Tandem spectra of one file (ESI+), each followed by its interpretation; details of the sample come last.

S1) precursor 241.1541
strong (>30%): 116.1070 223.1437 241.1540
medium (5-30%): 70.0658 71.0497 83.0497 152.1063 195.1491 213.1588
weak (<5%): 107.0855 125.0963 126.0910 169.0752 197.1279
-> Likely formula C12H20N2O3 ([M+H]+, ion C12H21N2O3+). Likely class: Carboxylic acids and derivatives. Retention time: 882 s.
Annotated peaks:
- m/z 70.0658 C4H8N+
- m/z 71.0497 C4H7O+
- m/z 83.0497 C5H7O+
- m/z 116.1070 C6H14NO+
- m/z 125.0963 C8H13O+
- m/z 152.1063 C9H14NO+ loss of C3H7NO2
- m/z 195.1491 C11H19N2O+ loss of CH2O2
- m/z 197.1279 C10H17N2O2+ loss of C2H4O
- m/z 213.1588 C11H21N2O2+ loss of CO
- m/z 223.1437 C12H19N2O2+ loss of H2O
- m/z 241.1540 precursor

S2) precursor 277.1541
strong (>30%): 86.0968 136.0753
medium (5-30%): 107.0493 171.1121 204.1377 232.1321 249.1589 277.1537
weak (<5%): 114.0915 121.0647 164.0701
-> [M+H]+ of Cyclo(Tyr-Leu) (C15H20N2O3); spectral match. CC(C)CC1NC(=O)C(Cc2ccc(O)cc2)NC1=O Isomers are not excluded. Class: Carboxylic acids and derivatives. Retention time: 883 s.
Annotated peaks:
- m/z 86.0968 C5H12N+
- m/z 107.0493 C7H7O+
- m/z 136.0753 C8H10NO+
- m/z 171.1121 C8H15N2O2+
- m/z 232.1321 C14H18NO2+ loss of CH3NO
- m/z 249.1589 C14H21N2O2+ loss of CO
- m/z 277.1537 precursor

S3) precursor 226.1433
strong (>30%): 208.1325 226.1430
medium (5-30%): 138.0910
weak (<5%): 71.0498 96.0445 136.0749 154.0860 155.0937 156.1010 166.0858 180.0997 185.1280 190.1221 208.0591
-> Likely formula C12H19NO3 ([M+H]+, ion C12H20NO3+). Retention time: 883 s.
Annotated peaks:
- m/z 71.0498 C4H7O+
- m/z 138.0910 C8H12NO+ loss of C4H8O2
- m/z 156.1010 C8H14NO2+ loss of C4H6O
- m/z 166.0858 C9H12NO2+ loss of C3H8O
- m/z 190.1221 C12H16NO+ loss of 2 H2O
- m/z 208.1325 C12H18NO2+ loss of H2O
- m/z 226.1430 precursor

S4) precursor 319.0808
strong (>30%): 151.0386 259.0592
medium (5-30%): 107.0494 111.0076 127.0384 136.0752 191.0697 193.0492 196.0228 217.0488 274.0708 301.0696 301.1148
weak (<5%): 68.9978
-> [M+H]+, C16H14O7, Cc1cc(O)cc2c1C(=O)CC(O)(Cc1cc(=O)cc(O)o1)O2, Octoketide 4b [level 2]. Compound class: Organoheterocyclic compounds / Benzopyrans. Retention time: 883 s.
Annotated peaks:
- m/z 68.9978 C3HO2+
- m/z 111.0076 C5H3O3+ (*c1cc(=O)cc(O)o1)
- m/z 127.0384 C6H7O3+ (*Cc1cc(=O)cc(O)o1)
- m/z 151.0386 C8H7O3+
- m/z 191.0697 C11H11O3+
- m/z 193.0492 C10H9O4+ (*C1(O)CC(=O)c2c(C)cc(O)cc2O1)
- m/z 217.0488 C12H9O4+
- m/z 259.0592 C14H11O5+ loss of C2H4O2
- m/z 301.0696 C16H13O6+ loss of H2O

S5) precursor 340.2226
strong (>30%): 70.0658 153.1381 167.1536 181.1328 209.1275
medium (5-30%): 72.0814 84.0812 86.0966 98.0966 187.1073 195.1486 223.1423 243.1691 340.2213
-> Likely formula C17H29N3O4 ([M+H]+, ion C17H30N3O4+). Retention time: 884 s.
Annotated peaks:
- m/z 70.0658 C4H8N+
- m/z 72.0814 C4H10N+
- m/z 84.0812 C5H10N+
- m/z 86.0966 C5H12N+
- m/z 98.0966 C6H12N+
- m/z 153.1381 C9H17N2+
- m/z 167.1536 C10H19N2+
- m/z 181.1328 C10H17N2O+
- m/z 187.1073 C8H15N2O3+
- m/z 195.1486 C11H19N2O+
- m/z 209.1275 C11H17N2O2+
- m/z 223.1423 C12H19N2O2+
- m/z 243.1691 C12H23N2O3+ loss of C5H7NO
- m/z 340.2213 precursor

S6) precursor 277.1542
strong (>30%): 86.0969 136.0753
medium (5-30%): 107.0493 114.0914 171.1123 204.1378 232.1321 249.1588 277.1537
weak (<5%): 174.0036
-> Neutral formula C15H20N2O3 ([M+H]+); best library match Cyclo(Tyr-Leu), SMILES CC(C)CC1NC(=O)C(Cc2ccc(O)cc2)NC1=O. Stereochemistry is not determined. Retention time: 884 s.
Annotated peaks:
- m/z 86.0969 C5H12N+
- m/z 107.0493 C7H7O+
- m/z 114.0914 C6H12NO+
- m/z 136.0753 C8H10NO+
- m/z 171.1123 C8H15N2O2+
- m/z 204.1378 C13H18NO+ loss of C2H3NO2
- m/z 232.1321 C14H18NO2+ loss of CH3NO
- m/z 249.1588 C14H21N2O2+ loss of CO
- m/z 277.1537 precursor

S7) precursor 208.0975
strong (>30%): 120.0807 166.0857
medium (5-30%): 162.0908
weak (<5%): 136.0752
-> Putatively N-acetylphenylalanine (C11H13NO3, [M+H]+): CC(=O)NC(Cc1ccccc1)C(=O)O Stereochemistry is not determined. Class: Organic acids and derivatives / Carboxylic acids and derivatives. Retention time: 884 s.
Annotated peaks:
- m/z 120.0807 C8H10N+ phenylalanine immonium
- m/z 162.0908 C10H12NO+ loss of CH2O2
- m/z 166.0857 C9H12NO2+ loss of C2H2O

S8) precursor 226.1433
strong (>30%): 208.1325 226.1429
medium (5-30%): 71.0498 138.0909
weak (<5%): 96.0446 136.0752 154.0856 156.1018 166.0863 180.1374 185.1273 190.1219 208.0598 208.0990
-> Likely formula C12H19NO3 ([M+H]+, ion C12H20NO3+). Retention time: 884 s.
Annotated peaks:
- m/z 71.0498 C4H7O+
- m/z 138.0909 C8H12NO+ loss of C4H8O2
- m/z 166.0863 C9H12NO2+ loss of C3H8O
- m/z 190.1219 C12H16NO+ loss of 2 H2O
- m/z 208.1325 C12H18NO2+ loss of H2O
- m/z 226.1429 precursor

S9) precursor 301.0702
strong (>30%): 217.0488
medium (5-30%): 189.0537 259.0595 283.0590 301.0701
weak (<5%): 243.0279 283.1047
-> Composition C16H13O6+; not identified further. Retention time: 884 s.
Annotated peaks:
- m/z 189.0537 C11H9O3+
- m/z 217.0488 C12H9O4+ loss of C4H4O2
- m/z 243.0279 C13H7O5+ loss of C3H6O
- m/z 259.0595 C14H11O5+ loss of C2H2O
- m/z 283.0590 C16H11O5+ loss of H2O
- m/z 301.0701 precursor

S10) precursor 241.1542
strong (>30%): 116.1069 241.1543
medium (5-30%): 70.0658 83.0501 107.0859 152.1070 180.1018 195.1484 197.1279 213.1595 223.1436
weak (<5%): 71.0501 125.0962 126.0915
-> Likely formula C12H20N2O3 ([M+H]+, ion C12H21N2O3+). Likely class: Carboxylic acids and derivatives. Retention time: 885 s.
Annotated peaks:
- m/z 70.0658 C4H8N+
- m/z 107.0859 C8H11+
- m/z 116.1069 C6H14NO+
- m/z 125.0962 C8H13O+
- m/z 126.0915 C7H12NO+
- m/z 152.1070 C9H14NO+ loss of C3H7NO2
- m/z 180.1018 C10H14NO2+ loss of C2H7NO
- m/z 195.1484 C11H19N2O+ loss of CH2O2
- m/z 197.1279 C10H17N2O2+ loss of C2H4O
- m/z 213.1595 C11H21N2O2+ loss of CO
- m/z 223.1436 C12H19N2O2+ loss of H2O
- m/z 241.1543 precursor

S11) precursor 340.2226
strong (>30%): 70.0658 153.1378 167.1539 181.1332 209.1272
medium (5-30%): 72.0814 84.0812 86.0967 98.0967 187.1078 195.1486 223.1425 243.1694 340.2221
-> Likely formula C17H29N3O4 ([M+H]+, ion C17H30N3O4+). Retention time: 885 s.
Annotated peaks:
- m/z 70.0658 C4H8N+
- m/z 72.0814 C4H10N+
- m/z 84.0812 C5H10N+
- m/z 86.0967 C5H12N+
- m/z 98.0967 C6H12N+
- m/z 153.1378 C9H17N2+
- m/z 167.1539 C10H19N2+
- m/z 181.1332 C10H17N2O+
- m/z 187.1078 C8H15N2O3+
- m/z 195.1486 C11H19N2O+
- m/z 209.1272 C11H17N2O2+
- m/z 223.1425 C12H19N2O2+
- m/z 243.1694 C12H23N2O3+ loss of C5H7NO
- m/z 340.2221 precursor

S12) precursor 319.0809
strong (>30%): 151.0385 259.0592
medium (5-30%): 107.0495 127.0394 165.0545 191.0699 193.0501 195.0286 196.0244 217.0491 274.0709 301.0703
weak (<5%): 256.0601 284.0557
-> [M+H]+ of C16H14O7. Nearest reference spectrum Octoketide 4b, Cc1cc(O)cc2c1C(=O)CC(O)(Cc1cc(=O)cc(O)o1)O2; the fit is partial, so an isomer is as likely. Class: Organoheterocyclic compounds / Benzopyrans. Retention time: 885 s.
Annotated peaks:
- m/z 127.0394 C6H7O3+
- m/z 151.0385 C8H7O3+
- m/z 191.0699 C11H11O3+
- m/z 193.0501 C10H9O4+
- m/z 195.0286 C9H7O5+
- m/z 217.0491 C12H9O4+
- m/z 259.0592 C14H11O5+ loss of C2H4O2
- m/z 301.0703 C16H13O6+ loss of H2O

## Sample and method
Species: Streptomyces coelicolor
Instrument: Diones UltiMate 3000
Preparation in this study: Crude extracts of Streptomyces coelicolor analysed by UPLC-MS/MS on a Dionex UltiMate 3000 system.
Data set: Streptomyces data August 2019
Tags: Streptomyces
